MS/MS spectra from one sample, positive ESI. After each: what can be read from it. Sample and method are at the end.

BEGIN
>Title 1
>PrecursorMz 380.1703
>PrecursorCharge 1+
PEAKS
peak 380.170 100 (precursor)
peak 363.153 44
peak 362.162 45 (C19H24NO6+ (H2O lost))
peak 349.140 41
peak 316.120 88 (C17H18NO5+ (C2H8O2 lost))
peak 274.109 53 (C15H16NO4+ (C4H10O3 lost))
peak 257.118 39 (C16H17O3+ (C3H9NO4 lost))
peak 229.123 37
peak 215.107 39
peak 120.082 43 (C8H10N+)
END
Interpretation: Composition C19H26NO7+; not identified further. (p = 0.97). Retention 293 s.
Ranked candidates for C19H22O7 [M+NH4]+: C=C(C)C(=O)OC1C=C(C=O)CCCC2(CO2)C(O)C2OC(=O)C(=C)C12: 0.19; other: 0.81

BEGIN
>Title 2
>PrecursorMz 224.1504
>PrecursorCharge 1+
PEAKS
peak 224.150 38 (precursor)
peak 169.093 4
peak 168.089 100 (C6H10N5O+ (C4H8 lost))
peak 165.055 3
peak 126.067 13 (C5H8N3O+ (C5H10N2 lost))
peak 93.071 3
peak 86.036 10
END
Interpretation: Ion C10H18N5O+, likely [M+H]+ of C10H17N5O; structure open. Class: Triazines. (p = 0.99). Retention 295 s.
Ranked candidates for C10H17N5O [M+H]+: CC(C)(C)Nc1nc(NC2CC2)nc(=O)[nH]1: 0.49; C=CCOc1nc(N)nc(NC(C)(C)C)n1 (in silico): 0.04; other: 0.47

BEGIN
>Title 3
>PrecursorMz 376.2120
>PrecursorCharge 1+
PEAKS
peak 376.214 100 (precursor)
peak 359.159 6
peak 358.204 8 (C21H28NO4+ (H2O lost))
peak 345.146 5
peak 206.118 19 (C12H16NO2+ (C9H14O3 lost))
peak 107.086 8 (C8H11+)
peak 93.071 6 (C7H9+)
peak 86.097 8 (C5H12N+)
peak 72.082 6 (C4H10N+)
peak 70.066 6 (C4H8N+)
END
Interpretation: Best ion formula, uncertain: C21H30NO5+. (p = 0.89). Retention 297 s.

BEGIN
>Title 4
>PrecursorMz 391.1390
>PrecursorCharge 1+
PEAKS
peak 374.165 55
peak 373.173 55
peak 373.134 72
peak 359.123 55
peak 345.136 61 (C19H21O6+ (CH2O2 lost))
peak 331.123 51
peak 149.024 100 (C8H5O3+)
peak 109.066 61 (C7H9O+)
peak 95.050 50 (C6H7O+)
peak 83.050 56 (C5H7O+)
END
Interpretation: Composition C20H23O8+; not identified further. (p = 0.95). Retention 301 s.

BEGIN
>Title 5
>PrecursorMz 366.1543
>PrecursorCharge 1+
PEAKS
peak 366.156 100 (precursor)
peak 349.130 59 (C18H21O7+ (NH3 lost))
peak 348.146 71 (C18H22NO6+ (H2O lost))
peak 335.123 48
peak 334.130 47 (C17H20NO6+ (CH4O lost))
peak 288.125 50 (C16H18NO4+ (C2H6O3 lost))
peak 243.102 53
peak 215.107 56 (C14H15O2+ (C4H9NO5 lost))
peak 201.092 53 (C13H13O2+ (C5H11NO5 lost))
peak 159.081 48 (C11H11O+)
END
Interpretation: Composition C18H24NO7+; not identified further. (p = 0.99). Retention 306 s.

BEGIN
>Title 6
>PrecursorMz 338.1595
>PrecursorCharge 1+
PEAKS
peak 338.161 100 (precursor)
peak 320.151 60 (C17H22NO5+ (H2O lost))
peak 320.114 52
peak 173.097 59 (C12H13O+ (C5H11NO5 lost))
peak 141.092 91 (C8H13O2+ (C9H11NO4 lost))
peak 121.066 65 (C8H9O+)
peak 109.066 72 (C7H9O+)
peak 93.071 44 (C7H9+)
peak 88.040 65 (C3H6NO2+)
peak 81.071 68 (C6H9+)
END
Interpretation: Composition C17H24NO6+; not identified further. (p = 1.00). Retention 307 s.

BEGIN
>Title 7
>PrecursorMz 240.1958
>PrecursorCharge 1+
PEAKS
peak 240.196 100 (precursor)
peak 195.102 3
peak 181.087 4
peak 167.071 3
peak 163.076 4
peak 135.081 4
peak 121.065 3 (C8H9O+ (C6H17NO lost))
peak 107.086 3 (C8H11+ (C6H15NO2 lost))
peak 93.071 3 (C7H9+ (C7H17NO2 lost))
peak 84.082 27 (C5H10N+ (C9H16O2 lost))
END
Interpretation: Composition C14H26NO2+; not identified further. (p = 0.97). Retention 311 s.

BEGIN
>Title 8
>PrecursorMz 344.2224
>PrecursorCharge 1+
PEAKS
peak 344.226 36 (precursor)
peak 300.233 15 (C20H30NO+ (CO2 lost))
peak 202.160 6 (C14H20N+ (C7H10O3 lost))
peak 177.152 7
peak 123.118 18 (C9H15+)
peak 102.092 100 (C5H12NO+)
peak 101.024 5 (C4H5O3+)
peak 84.082 5 (C5H10N+)
peak 81.071 9 (C6H9+)
peak 62.061 5 (C2H8NO+)
END
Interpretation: Composition C21H30NO3+; not identified further. (p = 0.98). Retention 316 s.

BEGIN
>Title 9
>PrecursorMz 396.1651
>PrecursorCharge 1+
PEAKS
peak 396.167 85 (precursor)
peak 379.139 99
peak 378.158 85 (C19H24NO7+ (H2O lost))
peak 364.140 100 (C18H22NO7+ (CH4O lost))
peak 273.114 93 (C16H17O4+ (C3H9NO4 lost))
peak 215.107 87 (C14H15O2+ (C5H11NO6 lost))
peak 213.092 81 (C14H13O2+ (C5H13NO6 lost))
peak 201.092 87 (C13H13O2+ (C6H13NO6 lost))
peak 119.086 85 (C9H11+)
peak 102.056 92
END
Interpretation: Composition C19H26NO8+; not identified further. (p = 0.99). Retention 319 s.

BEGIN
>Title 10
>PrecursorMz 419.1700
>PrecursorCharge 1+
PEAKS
peak 401.170 84
peak 173.097 72 (C12H13O+)
peak 135.081 67
peak 121.066 64 (C8H9O+)
peak 119.086 67 (C9H11+)
peak 109.066 100 (C7H9O+)
peak 107.086 68 (C8H11+)
peak 95.050 80 (C6H7O+)
peak 83.050 77 (C5H7O+)
peak 81.071 87 (C6H9+)
END
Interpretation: Composition C22H27O8+; not identified further. (p = 1.00). Retention 323 s.

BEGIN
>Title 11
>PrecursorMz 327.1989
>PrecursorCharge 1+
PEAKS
peak 327.200 100 (precursor)
peak 309.189 43 (C18H29O2S+ (H2O lost))
peak 173.064 35 (C8H13O2S+ (C10H18O lost))
peak 145.102 42
peak 141.037 69 (C7H9OS+ (C11H22O2 lost))
peak 113.043 32 (C6H9S+)
peak 111.027 52 (C6H7S+)
peak 107.086 33 (C8H11+)
peak 97.012 43 (C5H5S+)
peak 95.086 35 (C7H11+)
END
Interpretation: Composition C18H31O3S+; not identified further. (p = 0.95). Retention 327 s.

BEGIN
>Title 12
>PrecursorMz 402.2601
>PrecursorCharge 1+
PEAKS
peak 271.166 14
peak 257.150 28 (C12H21N2O4+ (C7H15NO2 lost))
peak 229.156 62 (C11H21N2O3+ (C8H15NO3 lost))
peak 211.145 30 (C11H19N2O2+ (C8H17NO4 lost))
peak 197.130 16 (C10H17N2O2+)
peak 184.134 15 (C10H18NO2+)
peak 146.118 34 (C7H16NO2+)
peak 116.071 37 (C5H10NO2+)
peak 86.097 100 (C5H12N+)
peak 84.045 16 (C4H6NO+)
END
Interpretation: Ion C19H36N3O6+, likely [M+H]+ of C19H35N3O6; structure open. Class: Polypeptides. (p = 0.92). Retention 329 s.

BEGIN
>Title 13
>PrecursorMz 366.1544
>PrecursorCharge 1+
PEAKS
peak 366.156 100 (precursor)
peak 243.102 61 (C15H15O3+ (C3H9NO4 lost))
peak 215.107 67 (C14H15O2+ (C4H9NO5 lost))
peak 201.092 73 (C13H13O2+ (C5H11NO5 lost))
peak 185.097 59 (C13H13O+ (C5H11NO6 lost))
peak 173.097 76 (C12H13O+ (C6H11NO6 lost))
peak 171.117 67 (C13H15+ (C5H9NO7 lost))
peak 159.081 59 (C11H11O+)
peak 145.102 58
peak 107.086 59 (C8H11+)
END
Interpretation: Composition C18H24NO7+; not identified further. (p = 1.00). Retention 330 s.

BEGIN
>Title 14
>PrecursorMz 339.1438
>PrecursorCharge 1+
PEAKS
peak 321.135 48 (C17H21O6+ (H2O lost))
peak 308.114 56
peak 290.103 50
peak 275.129 48 (C16H19O4+ (CH2O2 + H2O lost))
peak 262.109 56
peak 261.114 50 (C15H17O4+ (C2H6O3 lost))
peak 233.117 50
peak 215.107 50 (C14H15O2+ (C3H8O5 lost))
peak 173.097 47 (C12H13O+ (C5H10O6 lost))
peak 117.055 100 (C5H9O3+)
END
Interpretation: Ion C17H23O7+, likely [M+H]+ of C17H22O7; structure open. (p = 0.95). Retention 331 s.

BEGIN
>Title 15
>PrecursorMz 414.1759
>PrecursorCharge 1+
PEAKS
peak 379.138 99
peak 319.119 86 (C17H19O6+ (C2H9NO3 lost))
peak 273.114 84 (C16H17O4+ (C3H11NO5 lost))
peak 245.118 87
peak 231.101 85
peak 201.092 84 (C13H13O2+)
peak 173.097 88 (C12H13O+)
peak 109.066 100 (C7H9O+)
peak 107.086 85 (C8H11+)
peak 83.050 99 (C5H7O+)
END
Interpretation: Ion C19H28NO9+, likely [M+NH4]+ of C19H24O9; structure open. (p = 0.96). Retention 332 s.

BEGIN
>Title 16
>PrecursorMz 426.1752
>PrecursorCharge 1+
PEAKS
peak 331.121 89 (C18H19O6+ (C2H9NO3 lost))
peak 285.115 91 (C17H17O4+ (C3H11NO5 lost))
peak 257.120 85 (C16H17O3+ (C4H11NO6 lost))
peak 243.102 95
peak 215.107 91 (C14H15O2+)
peak 213.092 86 (C14H13O2+)
peak 201.092 82 (C13H13O2+)
peak 109.066 100 (C7H9O+)
peak 95.050 90 (C6H7O+)
peak 83.050 92 (C5H7O+)
END
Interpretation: Composition C20H28NO9+; not identified further. (p = 1.00). Retention 335 s.

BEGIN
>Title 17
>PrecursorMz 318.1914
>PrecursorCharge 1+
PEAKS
peak 300.182 11 (C15H26NO5+ (H2O lost))
peak 273.150 5
peak 200.129 11 (C10H18NO3+ (C5H10O3 lost))
peak 200.038 5
peak 199.112 5 (C14H15O+ (CH13NO5 lost))
peak 171.117 5 (C13H15+ (C2H13NO6 lost))
peak 114.092 100 (C6H12NO+)
peak 101.061 52 (C5H9O2+)
peak 96.082 6 (C6H10N+)
peak 59.050 10 (C3H7O+)
END
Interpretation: Ion C15H28NO6+, likely [M+H]+ of C15H27NO6; structure open. Class: Fatty Acyls. (p = 0.94). Retention 336 s.

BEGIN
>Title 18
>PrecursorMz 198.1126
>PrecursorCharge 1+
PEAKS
peak 198.113 34 (precursor)
peak 166.087 13 (C9H12NO2+ (CH4O lost))
peak 139.076 3
peak 138.092 22 (C8H12NO+ (C2H4O2 lost))
peak 125.080 5
peak 124.076 100 (C7H10NO+ (C3H6O2 lost))
peak 110.061 4
peak 107.086 4 (C8H11+ (C2H5NO3 lost))
peak 93.071 5 (C7H9+ (C3H7NO3 lost))
peak 91.055 22 (C7H7+ (C3H9NO3 lost))
END
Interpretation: Ion C10H16NO3+, likely [M+H]+ of C10H15NO3; structure open. (p = 0.70). Retention 336 s.

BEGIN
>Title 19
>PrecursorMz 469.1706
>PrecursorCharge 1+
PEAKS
peak 391.143 68
peak 201.092 72 (C13H13O2+)
peak 163.076 69 (C10H11O2+)
peak 151.076 67 (C9H11O2+)
peak 123.081 72
peak 119.086 67 (C9H11+)
peak 109.066 100 (C7H9O+)
peak 105.071 74 (C8H9+)
peak 95.050 100 (C6H7O+)
peak 83.050 89 (C5H7O+)
END
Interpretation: Ion C22H29O11+, likely [M+H]+ of C22H28O11; structure open. (p = 0.93). Retention 338 s.

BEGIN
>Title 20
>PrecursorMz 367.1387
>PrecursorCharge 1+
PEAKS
peak 349.131 77 (C18H21O7+ (H2O lost))
peak 336.109 76
peak 335.120 78
peak 289.109 88 (C16H17O5+ (C2H6O3 lost))
peak 261.111 76
peak 243.102 86 (C15H15O3+ (C3H8O5 lost))
peak 215.107 100 (C14H15O2+ (C4H8O6 lost))
peak 201.092 95 (C13H13O2+ (C5H10O6 lost))
peak 173.097 79 (C12H13O+ (C6H10O7 lost))
peak 119.086 78 (C9H11+)
END
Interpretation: Ion C18H23O8+, likely [M+H]+ of C18H22O8; structure open. (p = 0.97). Retention 339 s.

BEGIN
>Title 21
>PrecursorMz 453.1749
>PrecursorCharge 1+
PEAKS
peak 435.172 72
peak 375.147 76 (C20H23O7+ (C2H6O3 lost))
peak 329.140 69 (C19H21O5+ (C3H8O5 lost))
peak 297.113 67
peak 227.108 77 (C15H15O2+)
peak 213.092 70 (C14H13O2+)
peak 109.066 100 (C7H9O+)
peak 95.050 82 (C6H7O+)
peak 93.071 71 (C7H9+)
peak 83.050 92 (C5H7O+)
END
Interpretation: Ion C22H29O10+, likely [M+H]+ of C22H28O10; structure open. (p = 0.94). Retention 344 s.

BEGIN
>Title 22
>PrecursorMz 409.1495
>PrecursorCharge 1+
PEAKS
peak 409.154 81 (precursor)
peak 391.136 100
peak 345.136 81 (C19H21O6+ (CH2O2 + H2O lost))
peak 331.119 100 (C18H19O6+ (C2H6O3 lost))
peak 285.114 95 (C17H17O4+ (C3H8O5 lost))
peak 257.118 93 (C16H17O3+ (C4H8O6 lost))
peak 243.101 91
peak 227.108 88 (C15H15O2+ (C5H10O7 lost))
peak 215.108 88 (C14H15O2+ (C6H10O7 lost))
peak 201.092 82 (C13H13O2+)
END
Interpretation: Ion C20H25O9+, likely [M+H]+ of C20H24O9; structure open. (p = 0.98). Retention 349 s.

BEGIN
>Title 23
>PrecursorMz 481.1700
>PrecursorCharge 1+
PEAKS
peak 163.076 71 (C10H11O2+)
peak 159.081 75 (C11H11O+)
peak 135.081 75
peak 125.060 74 (C7H9O2+)
peak 123.081 76
peak 121.065 71 (C8H9O+)
peak 109.066 100 (C7H9O+)
peak 107.086 70 (C8H11+)
peak 95.050 95 (C6H7O+)
peak 83.050 89 (C5H7O+)
END
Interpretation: Ion C23H29O11+; neutral C23H28O11, RDBE 10; structure open. Retention 351 s.

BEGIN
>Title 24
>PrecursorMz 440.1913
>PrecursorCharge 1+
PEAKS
peak 345.135 100 (C19H21O6+ (C2H9NO3 lost))
peak 299.129 85 (C18H19O4+ (C3H11NO5 lost))
peak 285.113 82
peak 257.117 91
peak 231.102 81
peak 227.108 83 (C15H15O2+)
peak 215.108 95 (C14H15O2+)
peak 135.081 83
peak 109.066 90 (C7H9O+)
peak 83.050 100 (C5H7O+)
END
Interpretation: Ion C21H30NO9+, likely [M+NH4]+ of C21H26O9; structure open. (p = 0.98). Retention 355 s.

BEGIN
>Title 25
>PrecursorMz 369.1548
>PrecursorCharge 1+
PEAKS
peak 351.147 74 (C18H23O7+ (H2O lost))
peak 305.141 72 (C17H21O5+ (CH2O2 + H2O lost))
peak 291.125 100 (C16H19O5+ (C2H6O3 lost))
peak 273.114 83 (C16H17O4+ (C2H8O4 lost))
peak 245.118 87
peak 231.102 91 (C14H15O3+ (C4H10O5 lost))
peak 217.123 75
peak 203.107 90 (C13H15O2+ (C5H10O6 lost))
peak 189.092 78 (C12H13O2+ (C6H12O6 lost))
peak 109.066 73 (C7H9O+)
END
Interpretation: Ion C18H25O8+, likely [M+H]+ of C18H24O8; structure open. (p = 0.95). Retention 362 s.

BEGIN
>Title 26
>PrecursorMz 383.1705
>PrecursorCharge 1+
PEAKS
peak 365.161 88 (C19H25O7+ (H2O lost))
peak 305.140 87 (C17H21O5+ (C2H6O3 lost))
peak 287.129 93 (C17H19O4+ (C2H8O4 lost))
peak 259.134 84 (C16H19O3+ (C3H8O5 lost))
peak 245.118 97 (C15H17O3+ (C4H10O5 lost))
peak 231.102 99 (C14H15O3+ (C5H12O5 lost))
peak 217.087 100 (C13H13O3+ (C6H14O5 lost))
peak 203.107 89 (C13H15O2+ (C6H12O6 lost))
peak 189.092 88 (C12H13O2+ (C7H14O6 lost))
peak 173.097 84 (C12H13O+)
END
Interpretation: Ion C19H27O8+, likely [M+H]+ of C19H26O8; structure open. (p = 0.91). Retention 363 s.

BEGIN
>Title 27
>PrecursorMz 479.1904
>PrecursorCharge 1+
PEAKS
peak 135.081 62
peak 123.081 67
peak 119.086 72 (C9H11+)
peak 109.066 100 (C7H9O+)
peak 107.086 72 (C8H11+)
peak 97.066 66 (C6H9O+)
peak 95.050 84 (C6H7O+)
peak 93.071 65 (C7H9+)
peak 83.050 75 (C5H7O+)
peak 81.071 69 (C6H9+)
END
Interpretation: Ion C24H31O10+, likely [M+H]+ of C24H30O10; structure open. (p = 0.90). Retention 368 s.

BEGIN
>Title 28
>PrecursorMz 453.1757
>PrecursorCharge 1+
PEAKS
peak 375.146 88 (C20H23O7+ (C2H6O3 lost))
peak 329.140 78 (C19H21O5+ (C3H8O5 lost))
peak 315.124 81 (C18H19O5+ (C4H10O5 lost))
peak 227.108 85 (C15H15O2+)
peak 173.097 82 (C12H13O+)
peak 119.086 79 (C9H11+)
peak 109.066 99 (C7H9O+)
peak 95.050 100 (C6H7O+)
peak 83.050 87 (C5H7O+)
peak 81.071 98 (C6H9+)
END
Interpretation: Ion C22H29O10+, likely [M+H]+ of C22H28O10; structure open. (p = 0.96). Retention 372 s.

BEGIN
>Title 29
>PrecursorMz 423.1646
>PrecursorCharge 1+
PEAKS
peak 423.164 89 (precursor)
peak 405.152 81
peak 391.143 80
peak 359.154 98
peak 345.135 100 (C19H21O6+ (C2H6O3 lost))
peak 327.124 85 (C19H19O5+ (C2H8O4 lost))
peak 299.129 99 (C18H19O4+ (C3H8O5 lost))
peak 285.114 86 (C17H17O4+ (C4H10O5 lost))
peak 257.118 79
peak 239.108 83 (C16H15O2+ (C5H12O7 lost))
END
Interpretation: Composition C21H27O9+; not identified further. (p = 1.00). Retention 373 s.

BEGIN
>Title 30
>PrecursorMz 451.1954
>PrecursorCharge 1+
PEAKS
peak 373.125 68
peak 135.081 76
peak 119.086 82 (C9H11+)
peak 109.066 100 (C7H9O+)
peak 107.086 83 (C8H11+)
peak 95.050 72 (C6H7O+)
peak 93.071 80 (C7H9+)
peak 83.050 74 (C5H7O+)
peak 81.071 75 (C6H9+)
peak 69.035 69 (C4H5O+)
END
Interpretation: Composition C23H31O9+; not identified further. (p = 0.99). Retention 384 s.

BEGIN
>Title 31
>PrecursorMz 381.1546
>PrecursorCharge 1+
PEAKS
peak 363.146 91 (C19H23O7+ (H2O lost))
peak 362.253 88
peak 317.140 81 (C18H21O5+ (CH2O2 + H2O lost))
peak 303.124 100 (C17H19O5+ (C2H6O3 lost))
peak 285.113 83 (C17H17O4+ (C2H8O4 lost))
peak 257.118 89 (C16H17O3+ (C3H8O5 lost))
peak 243.102 95 (C15H15O3+ (C4H10O5 lost))
peak 215.108 96 (C14H15O2+ (C5H10O6 lost))
peak 173.097 82 (C12H13O+)
peak 59.050 93 (C3H7O+)
END
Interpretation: Ion C19H25O8+, likely [M+H]+ of C19H24O8; structure open. (p = 0.94). Retention 384 s.

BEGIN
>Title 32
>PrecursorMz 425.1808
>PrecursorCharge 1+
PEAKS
peak 347.150 84 (C19H23O6+ (C2H6O3 lost))
peak 329.139 96
peak 269.118 78
peak 241.123 80 (C16H17O2+ (C5H12O7 lost))
peak 215.107 81 (C14H15O2+)
peak 141.055 83 (C7H9O3+)
peak 109.066 76 (C7H9O+)
peak 107.086 79 (C8H11+)
peak 83.050 73 (C5H7O+)
peak 81.035 100 (C5H5O+)
END
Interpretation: Composition C21H29O9+; not identified further. (p = 1.00). Retention 384 s.

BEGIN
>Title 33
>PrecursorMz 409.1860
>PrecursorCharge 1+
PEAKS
peak 331.157 92 (C19H23O5+ (C2H6O3 lost))
peak 331.119 100 (C18H19O6+ (C3H10O2 lost))
peak 313.145 90 (C19H21O4+ (C2H8O4 lost))
peak 285.114 87
peak 257.118 84
peak 243.102 87
peak 227.108 86 (C15H15O2+ (C6H14O6 lost))
peak 119.086 80 (C9H11+)
peak 109.066 82 (C7H9O+)
peak 83.050 79 (C5H7O+)
END
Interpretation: Ion C21H29O8+, likely [M+H]+ of C21H28O8; structure open. (p = 0.92). Retention 385 s.

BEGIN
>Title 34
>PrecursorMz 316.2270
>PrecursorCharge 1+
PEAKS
peak 316.228 100 (precursor)
peak 271.134 1
peak 230.187 3
peak 229.183 16 (C16H23N+•)
peak 214.160 8 (C15H20N+ (C5H10O2 lost))
peak 198.186 1 (C12H24NO+ (C8H6O lost))
peak 151.076 1 (C9H11O2+ (C11H19N lost))
peak 119.086 1 (C9H11+ (C11H19NO2 lost))
peak 107.086 1 (C8H11+)
peak 95.087 1 (C7H11+)
END
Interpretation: Composition C20H30NO2+; not identified further. (p = 0.91). Retention 386 s.

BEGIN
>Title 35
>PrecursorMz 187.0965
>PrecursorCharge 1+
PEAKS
peak 155.071 5 (C8H11O3+ (CH4O lost))
peak 141.091 3
peak 138.064 7
peak 137.060 100 (C8H9O2+ (CH6O2 lost))
peak 127.076 8 (C7H11O2+ (C2H4O2 lost))
peak 111.045 6 (C6H7O2+ (C3H8O2 lost))
peak 110.069 4
peak 109.066 68 (C7H9O+ (C2H6O3 lost))
peak 93.071 3
peak 81.071 26 (C6H9+ (C3H6O4 lost))
END
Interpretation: Composition C9H15O4+; not identified further. (p = 1.00). Retention 391 s.

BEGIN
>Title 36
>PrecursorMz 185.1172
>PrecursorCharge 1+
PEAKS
peak 167.107 38 (C10H15O2+ (H2O lost))
peak 149.097 100 (C10H13O+ (2 H2O lost))
peak 131.086 23 (C10H11+ (3 H2O lost))
peak 125.097 35 (C8H13O+ (C2H4O2 lost))
peak 121.102 36
peak 111.045 27 (C6H7O2+ (C4H10O lost))
peak 109.066 18 (C7H9O+ (C3H8O2 lost))
peak 107.086 61 (C8H11+ (C2H6O3 lost))
peak 93.071 24 (C7H9+ (C3H8O3 lost))
peak 79.055 21 (C6H7+ (C4H10O3 lost))
END
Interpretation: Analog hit: 3-hydroxy-4-decenoic acid | CCCCCC=CC(O)CC(=O)O | [M+H-H2O]+ | delta +15.9949 | +O. Ion formula C10H17O3+. The link is tentative. Retention 393 s.

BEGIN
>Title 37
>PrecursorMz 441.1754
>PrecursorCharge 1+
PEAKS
peak 408.232 52
peak 345.134 33
peak 201.092 31 (C13H13O2+)
peak 173.097 30 (C12H13O+)
peak 119.086 33 (C9H11+)
peak 113.024 67 (C5H5O3+)
peak 109.066 33 (C7H9O+)
peak 107.086 33 (C8H11+)
peak 103.040 100 (C4H7O3+)
peak 95.050 32 (C6H7O+)
END
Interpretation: Ion C21H29O10+, likely [M+H]+ of C21H28O10; structure open. (p = 0.92). Retention 396 s.

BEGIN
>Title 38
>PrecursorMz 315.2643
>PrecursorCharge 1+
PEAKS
peak 229.183 53 (C16H23N+•)
peak 214.159 22
peak 213.205 12
peak 212.201 100 (C13H26NO+ (C4H9NO2 lost))
peak 155.143 5 (C10H19O+ (C7H16N2O2 lost))
peak 119.086 2
peak 95.086 3
peak 81.071 3
peak 71.086 2
END
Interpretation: Composition C17H35N2O3+; not identified further. (p = 0.95). Retention 398 s.
Ranked candidates for C17H34N2O3 [M+H]+: 2-[3-(decanoylamino)propyl-dimethylazaniumyl]acetate, CCCCCCCCCC(=O)NCCC[N+](C)(C)CC(=O)[O-]: 0.43; other: 0.57

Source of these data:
Listed for the study as a whole: Synechococcus, environmental samples
Instrument: Q Exactive
Method: Pos mode, MS2
Study: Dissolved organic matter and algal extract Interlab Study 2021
Keywords: Marine water, Phytoplankton
